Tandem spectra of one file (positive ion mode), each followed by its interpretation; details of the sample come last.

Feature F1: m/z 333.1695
333.168: 100 = precursor
315.158: 48 = C19H23O4+ loss of H2O
173.133: 36 = C13H17+
287.165: 29
315.195: 29
243.174: 27 = C17H23O+ loss of C2H2O4
185.133: 25 = C14H17+
269.153: 22 = C18H21O2+ loss of CH2O2 + H2O
227.179: 19 = C17H23+
145.101: 19 = C11H13+
187.148: 17 = C14H19+
121.101: 17 = C9H13+
171.117: 17 = C13H15+
297.184: 16
225.164: 16 = C17H21+
259.170: 16 = C17H23O2+ loss of C2H2O3
159.117: 16 = C12H15+
133.101: 15 = C10H13+
Call: Ion formula C19H25O5+; adduct and structure open. (p = 1.00). RT 7.1 min.

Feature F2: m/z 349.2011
349.200: 100 = precursor
331.189: 34 = C20H27O4+ loss of H2O
313.181: 26 = C20H25O3+ loss of 2 H2O
163.112: 20 = C11H15O+
331.154: 18
285.185: 18 = C19H25O2+ loss of CH2O2 + H2O
285.148: 16 = C18H21O3+ loss of C2H8O2
313.142: 16
303.159: 15 = C18H23O4+ loss of C2H6O
185.132: 15 = C14H17+
161.096: 14 = C11H13O+
145.101: 9 = C11H13+
105.070: 9 = C8H9+
111.081: 9 = C7H11O+
109.101: 9 = C8H13+
119.086: 9 = C9H11+
83.049: 9 = C5H7O+
109.065: 8 = C7H9O+
Call: Ion formula C20H29O5+; adduct and structure open. (p = 1.00). RT 7.1 min.

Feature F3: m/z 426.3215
426.322: 100 = precursor
137.096: 42 = C9H13O+
170.118: 40 = C9H16NO2+
88.039: 29 = C3H6NO2+
254.211: 26 = C15H28NO2+
109.101: 26 = C8H13+
107.085: 23 = C8H11+
95.086: 22 = C7H11+
390.301: 20 = C24H40NO3+ loss of 2 H2O
163.112: 17 = C11H15O+
81.070: 16 = C6H9+
372.289: 13 = C24H38NO2+ loss of 3 H2O
346.311: 13 = C23H40NO+ loss of CH4O4
121.101: 12 = C9H13+
408.309: 12
366.301: 11 = C22H40NO3+ loss of C2H4O2
123.117: 11 = C9H15+
266.212: 10 = C16H28NO2+
Call: Ion formula C24H44NO5+; adduct and structure open. (p = 0.99). RT 7.1 min.

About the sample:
Source given for the study: environmental samples
Acquired on: Q Exactive
Study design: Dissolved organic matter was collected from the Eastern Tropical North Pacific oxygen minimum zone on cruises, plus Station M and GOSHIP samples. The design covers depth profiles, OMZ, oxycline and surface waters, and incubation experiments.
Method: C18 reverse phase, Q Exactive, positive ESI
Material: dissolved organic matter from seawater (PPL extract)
Extract: solid phase extraction (PPL), methanol
Data set: Lab ETNP 2017 and 2018
Repository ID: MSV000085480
